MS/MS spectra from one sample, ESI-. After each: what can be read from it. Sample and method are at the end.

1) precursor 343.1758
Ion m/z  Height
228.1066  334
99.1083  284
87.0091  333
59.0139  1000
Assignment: Ion formula C17H27O7-; adduct and structure open. Estimated probability 0.95. Observed at 1170 s. CE 30.
Annotated peaks: m/z 59.0139 C2H3O2-; m/z 87.0091 C3H3O3-

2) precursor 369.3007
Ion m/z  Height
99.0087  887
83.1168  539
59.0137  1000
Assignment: Ion formula C22H41O4-; adduct and structure open. Estimated probability 0.94. Observed at 1169 s. CE 30.
Annotated peaks: m/z 59.0137 C2H3O2-; m/z 99.0087 C4H3O3-

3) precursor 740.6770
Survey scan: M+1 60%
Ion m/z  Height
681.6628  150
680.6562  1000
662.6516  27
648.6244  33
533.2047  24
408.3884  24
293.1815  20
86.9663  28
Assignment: Likely formula C43H87NO4 ([M+CH3COO]-, ion C45H90NO6-). Estimated probability 0.99. Observed at 1170 s. CE 30.
Annotated peaks: m/z 680.6562 C43H86NO4-

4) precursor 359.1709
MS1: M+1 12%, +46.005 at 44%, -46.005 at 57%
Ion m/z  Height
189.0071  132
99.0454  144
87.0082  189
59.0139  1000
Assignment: Ion formula C17H27O8-; adduct and structure open. Estimated probability 0.97. Observed at 1168 s. CE 30.
Annotated peaks: m/z 59.0139 C2H3O2-; m/z 87.0082 C3H3O3-; m/z 99.0454 C5H7O2-

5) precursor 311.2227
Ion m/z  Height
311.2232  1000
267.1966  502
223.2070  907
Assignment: Ion formula C18H31O4-; adduct and structure open. Estimated probability 0.98. Observed at 1169 s. CE 30.
Annotated peaks: m/z 223.2070 C15H27O-; m/z 267.1966 C16H27O3-; m/z 311.2232 precursor

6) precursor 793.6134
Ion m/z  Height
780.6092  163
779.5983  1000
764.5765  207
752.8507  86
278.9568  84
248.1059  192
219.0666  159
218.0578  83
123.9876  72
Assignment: Not annotated. Observed at 1169 s. CE 30.

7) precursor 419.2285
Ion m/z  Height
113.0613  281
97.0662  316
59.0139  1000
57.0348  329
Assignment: Ion formula C20H35O9-; adduct and structure open. Estimated probability 0.94. Observed at 1170 s. CE 30.
Annotated peaks: m/z 57.0348 C3H5O-; m/z 59.0139 C2H3O2-; m/z 97.0662 C6H9O-; m/z 113.0613 C6H9O2-

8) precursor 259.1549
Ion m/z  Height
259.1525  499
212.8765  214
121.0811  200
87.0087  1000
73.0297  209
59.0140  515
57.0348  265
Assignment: Ion formula C13H23O5-; adduct and structure open. Estimated probability 1.00. Observed at 1172 s. CE 30.
Annotated peaks: m/z 57.0348 C3H5O-; m/z 59.0140 C2H3O2-; m/z 73.0297 C3H5O2-; m/z 87.0087 C3H3O3-; m/z 259.1525 precursor

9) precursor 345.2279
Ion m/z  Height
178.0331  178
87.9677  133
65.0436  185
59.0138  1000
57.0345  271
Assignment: Ion formula C18H33O6-; adduct and structure open. Estimated probability 0.97. Observed at 1169 s. CE 30.
Annotated peaks: m/z 57.0345 C3H5O-; m/z 59.0138 C2H3O2-

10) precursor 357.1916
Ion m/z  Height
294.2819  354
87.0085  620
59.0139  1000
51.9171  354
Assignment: Ion formula C18H29O7-; adduct and structure open. Estimated probability 0.93. Observed at 1168 s. CE 30.
Annotated peaks: m/z 59.0139 C2H3O2-; m/z 87.0085 C3H3O3-

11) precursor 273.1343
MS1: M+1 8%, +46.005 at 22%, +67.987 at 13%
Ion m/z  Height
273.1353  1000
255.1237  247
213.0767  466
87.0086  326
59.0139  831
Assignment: Ion formula C13H21O6-; adduct and structure open. Estimated probability 0.99. Observed at 1171 s. CE 30.
Annotated peaks: m/z 59.0139 C2H3O2-; m/z 87.0086 C3H3O3-; m/z 213.0767 C10H13O5-; m/z 255.1237 C13H19O5-; m/z 273.1353 precursor

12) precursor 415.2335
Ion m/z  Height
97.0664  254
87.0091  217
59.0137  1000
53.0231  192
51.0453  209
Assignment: Ion formula C21H35O8-; adduct and structure open. Estimated probability 0.92. Observed at 1172 s. CE 30.
Annotated peaks: m/z 59.0137 C2H3O2-; m/z 87.0091 C3H3O3-; m/z 97.0664 C6H9O-

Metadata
Organism: Caenorhabditis elegans
Instrument: Thermo Orbitrap ID-X Tribrid
Run details: method: negative mode lipidomics, C18; material: whole worms (day 1 adults); genotype: osm-8(dr170) ptr-23(dr180) double mutant; time: day 1 adult; medium: NGM plates with OP50, 51 mM NaCl; chromatography: Reversed phase; Thermo Accucore Vanquish C18+ UHPLC (100 x 2.1mm, 1.5um)
Data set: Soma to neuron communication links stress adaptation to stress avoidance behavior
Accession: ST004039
